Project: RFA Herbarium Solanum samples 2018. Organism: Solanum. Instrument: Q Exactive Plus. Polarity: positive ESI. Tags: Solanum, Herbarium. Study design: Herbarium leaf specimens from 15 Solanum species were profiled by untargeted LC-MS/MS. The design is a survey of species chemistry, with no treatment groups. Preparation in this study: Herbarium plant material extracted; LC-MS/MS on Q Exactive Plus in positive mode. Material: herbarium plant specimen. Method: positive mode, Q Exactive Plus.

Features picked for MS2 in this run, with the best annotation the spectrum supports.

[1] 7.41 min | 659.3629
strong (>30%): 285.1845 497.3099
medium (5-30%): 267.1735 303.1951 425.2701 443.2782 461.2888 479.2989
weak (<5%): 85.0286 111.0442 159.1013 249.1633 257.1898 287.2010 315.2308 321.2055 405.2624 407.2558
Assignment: Ion C33H55O13+, likely [M+H]+ of C33H54O13; structure open. Likely class: Steroids and steroid derivatives.
Peak formulas, by exact mass: m/z 159.1013 C8H15O3+; m/z 249.1633 C19H21+; m/z 267.1735 C19H23O+; m/z 285.1845 C19H25O2+; m/z 303.1951 C19H27O3+; m/z 461.2888 C27H41O6+; m/z 479.2989 C27H43O7+; m/z 497.3099 C27H45O8+

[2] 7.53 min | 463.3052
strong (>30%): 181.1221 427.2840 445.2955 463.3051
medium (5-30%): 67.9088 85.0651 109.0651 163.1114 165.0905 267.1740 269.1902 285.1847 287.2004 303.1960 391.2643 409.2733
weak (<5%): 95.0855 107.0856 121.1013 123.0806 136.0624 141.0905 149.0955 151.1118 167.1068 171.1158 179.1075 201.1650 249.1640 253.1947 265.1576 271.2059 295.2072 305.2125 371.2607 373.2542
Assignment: Composition C27H43O6+; not identified further. Likely class: Steroids and steroid derivatives.
Peak formulas, by exact mass: m/z 85.0651 C5H9O+; m/z 107.0856 C8H11+; m/z 109.0651 C7H9O+; m/z 121.1013 C9H13+; m/z 123.0806 C8H11O+; m/z 141.0905 C8H13O2+; m/z 151.1118 C10H15O+; m/z 163.1114 C11H15O+; m/z 165.0905 C10H13O2+; m/z 167.1068 C10H15O2+; m/z 181.1221 C11H17O2+; m/z 253.1947 C19H25+; m/z 269.1902 C19H25O+; m/z 271.2059 C19H27O+; m/z 285.1847 C19H25O2+; m/z 287.2004 C19H27O2+; m/z 303.1960 C19H27O3+; m/z 409.2733 C27H37O3+; m/z 427.2840 C27H39O4+; m/z 445.2955 C27H41O5+; m/z 463.3051 precursor

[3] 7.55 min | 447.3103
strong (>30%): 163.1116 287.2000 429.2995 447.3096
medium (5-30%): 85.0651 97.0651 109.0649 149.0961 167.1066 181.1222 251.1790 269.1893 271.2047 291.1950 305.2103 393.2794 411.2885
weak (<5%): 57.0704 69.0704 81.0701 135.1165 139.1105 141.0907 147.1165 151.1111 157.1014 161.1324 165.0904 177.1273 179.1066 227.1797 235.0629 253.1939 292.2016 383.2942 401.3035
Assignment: Composition C27H43O5+; not identified further. Likely class: Steroids and steroid derivatives.
Peak formulas, by exact mass: m/z 57.0704 C4H9+; m/z 69.0704 C5H9+; m/z 81.0701 C6H9+; m/z 85.0651 C5H9O+; m/z 97.0651 C6H9O+; m/z 109.0649 C7H9O+; m/z 135.1165 C10H15+; m/z 141.0907 C8H13O2+; m/z 147.1165 C11H15+; m/z 149.0961 C10H13O+; m/z 151.1111 C10H15O+; m/z 157.1014 C12H13+; m/z 161.1324 C12H17+; m/z 163.1116 C11H15O+; m/z 165.0904 C10H13O2+; m/z 167.1066 C10H15O2+; m/z 177.1273 C12H17O+; m/z 179.1066 C11H15O2+; m/z 181.1222 C11H17O2+; m/z 227.1797 C17H23+; m/z 269.1893 C19H25O+; m/z 271.2047 C19H27O+; m/z 287.2000 C19H27O2+; m/z 291.1950 C18H27O3+; m/z 305.2103 C19H29O3+; m/z 383.2942 C26H39O2+; m/z 393.2794 C27H37O2+; m/z 401.3035 C26H41O3+; m/z 411.2885 C27H39O3+; m/z 429.2995 C27H41O4+; m/z 447.3096 precursor

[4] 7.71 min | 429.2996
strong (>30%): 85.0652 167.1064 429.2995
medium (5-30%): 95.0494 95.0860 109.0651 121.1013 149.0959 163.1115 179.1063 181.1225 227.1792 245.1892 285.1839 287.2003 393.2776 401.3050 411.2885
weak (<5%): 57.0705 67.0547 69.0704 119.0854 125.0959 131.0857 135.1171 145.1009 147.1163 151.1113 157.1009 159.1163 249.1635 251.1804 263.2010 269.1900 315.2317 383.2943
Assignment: Composition C27H41O4+; not identified further.
Peak formulas, by exact mass: m/z 57.0705 C4H9+; m/z 67.0547 C5H7+; m/z 69.0704 C5H9+; m/z 85.0652 C5H9O+; m/z 95.0494 C6H7O+; m/z 95.0860 C7H11+; m/z 109.0651 C7H9O+; m/z 119.0854 C9H11+; m/z 121.1013 C9H13+; m/z 125.0959 C8H13O+; m/z 135.1171 C10H15+; m/z 145.1009 C11H13+; m/z 147.1163 C11H15+; m/z 149.0959 C10H13O+; m/z 151.1113 C10H15O+; m/z 157.1009 C12H13+; m/z 163.1115 C11H15O+; m/z 167.1064 C10H15O2+; m/z 179.1063 C11H15O2+; m/z 181.1225 C11H17O2+; m/z 227.1792 C17H23+; m/z 245.1892 C17H25O+; m/z 263.2010 C17H27O2+; m/z 269.1900 C19H25O+; m/z 285.1839 C19H25O2+; m/z 287.2003 C19H27O2+; m/z 315.2317 C21H31O2+; m/z 393.2776 C27H37O2+; m/z 401.3050 C26H41O3+; m/z 411.2885 C27H39O3+; m/z 429.2995 precursor

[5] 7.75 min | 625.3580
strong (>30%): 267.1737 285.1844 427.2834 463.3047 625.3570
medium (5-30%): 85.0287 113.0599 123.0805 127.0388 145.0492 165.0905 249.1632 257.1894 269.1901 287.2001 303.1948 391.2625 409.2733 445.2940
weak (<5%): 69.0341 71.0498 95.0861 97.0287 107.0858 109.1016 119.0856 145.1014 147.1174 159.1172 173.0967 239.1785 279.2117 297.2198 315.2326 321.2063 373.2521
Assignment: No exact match. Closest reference: (1beta,3beta,9xi,11alpha,14xi)-1,3,11-Trihydroxyfurosta-5,20(22),25-trien-27-yl beta-D-glucopyranoside, C=C(CCC1=C(C)C2C(CC3C4CC=C5CC(O)CC(O)C5(C)C4C(O)CC32C)O1)COC1OC(CO)C(O)C(O)C1O ([M+H]+ 607.3477), shifted by +18.0106 (+H2O). Ion formula C33H53O11+. Suggests water added: a hydrated form, or a less dehydrated ion of the same compound. The link is tentative.
Peak formulas, by exact mass: m/z 69.0341 C4H5O+; m/z 71.0498 C4H7O+; m/z 85.0287 C4H5O2+; m/z 95.0861 C7H11+; m/z 97.0287 C5H5O2+; m/z 113.0599 C6H9O2+; m/z 119.0856 C9H11+; m/z 123.0805 C8H11O+; m/z 127.0388 C6H7O3+; m/z 145.0492 C6H9O4+; m/z 145.1014 C11H13+; m/z 147.1174 C11H15+; m/z 159.1172 C12H15+; m/z 165.0905 C10H13O2+; m/z 173.0967 C12H13O+; m/z 239.1785 C18H23+; m/z 249.1632 C19H21+; m/z 257.1894 C18H25O+; m/z 267.1737 C19H23O+; m/z 269.1901 C19H25O+; m/z 285.1844 C19H25O2+; m/z 287.2001 C19H27O2+; m/z 303.1948 C19H27O3+; m/z 315.2326 C21H31O2+; m/z 321.2063 C19H29O4+; m/z 427.2834 C27H39O4+; m/z 445.2940 C27H41O5+; m/z 463.3047 C27H43O6+; m/z 625.3570 precursor

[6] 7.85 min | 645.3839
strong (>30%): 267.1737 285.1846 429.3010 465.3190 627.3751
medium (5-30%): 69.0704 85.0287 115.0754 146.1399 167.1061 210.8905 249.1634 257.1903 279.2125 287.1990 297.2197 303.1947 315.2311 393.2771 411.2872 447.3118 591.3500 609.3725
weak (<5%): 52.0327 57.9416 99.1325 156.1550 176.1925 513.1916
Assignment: Ion C33H57O12+, likely [M+H]+ of C33H56O12; structure open. Likely class: Steroids and steroid derivatives.
Peak formulas, by exact mass: m/z 69.0704 C5H9+; m/z 85.0287 C4H5O2+; m/z 115.0754 C6H11O2+; m/z 167.1061 C10H15O2+; m/z 249.1634 C19H21+; m/z 257.1903 C18H25O+; m/z 267.1737 C19H23O+; m/z 285.1846 C19H25O2+; m/z 303.1947 C19H27O3+; m/z 315.2311 C21H31O2+; m/z 627.3751 C33H55O11+

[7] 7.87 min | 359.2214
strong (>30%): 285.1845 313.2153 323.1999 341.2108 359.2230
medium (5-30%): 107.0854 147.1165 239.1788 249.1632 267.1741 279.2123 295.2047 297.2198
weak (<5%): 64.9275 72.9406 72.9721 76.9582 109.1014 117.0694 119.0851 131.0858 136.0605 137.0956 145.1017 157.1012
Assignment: Composition C22H31O4+; not identified further. Likely class: Steroids and steroid derivatives.
Peak formulas, by exact mass: m/z 107.0854 C8H11+; m/z 109.1014 C8H13+; m/z 117.0694 C9H9+; m/z 119.0851 C9H11+; m/z 131.0858 C10H11+; m/z 137.0956 C9H13O+; m/z 145.1017 C11H13+; m/z 147.1165 C11H15+; m/z 157.1012 C12H13+; m/z 239.1788 C18H23+; m/z 249.1632 C19H21+; m/z 267.1741 C19H23O+; m/z 285.1845 C19H25O2+; m/z 295.2047 C21H27O+; m/z 313.2153 C21H29O2+; m/z 323.1999 C22H27O2+; m/z 341.2108 C22H29O3+; m/z 359.2230 precursor

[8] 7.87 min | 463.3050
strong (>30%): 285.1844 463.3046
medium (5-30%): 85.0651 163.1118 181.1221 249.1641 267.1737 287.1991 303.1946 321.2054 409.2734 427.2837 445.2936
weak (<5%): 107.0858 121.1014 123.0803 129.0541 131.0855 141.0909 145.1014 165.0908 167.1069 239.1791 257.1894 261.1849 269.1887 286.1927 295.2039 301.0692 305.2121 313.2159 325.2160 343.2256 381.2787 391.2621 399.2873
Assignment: Composition C27H43O6+; not identified further. Likely class: Steroids and steroid derivatives. Possibly formed in the source.
Peak formulas, by exact mass: m/z 85.0651 C5H9O+; m/z 141.0909 C8H13O2+; m/z 145.1014 C11H13+; m/z 163.1118 C11H15O+; m/z 165.0908 C10H13O2+; m/z 181.1221 C11H17O2+; m/z 239.1791 C18H23+; m/z 249.1641 C19H21+; m/z 257.1894 C18H25O+; m/z 285.1844 C19H25O2+; m/z 303.1946 C19H27O3+; m/z 321.2054 C19H29O4+; m/z 343.2256 C22H31O3+; m/z 391.2621 C27H35O2+; m/z 409.2734 C27H37O3+; m/z 427.2837 C27H39O4+; m/z 445.2936 C27H41O5+; m/z 463.3046 precursor
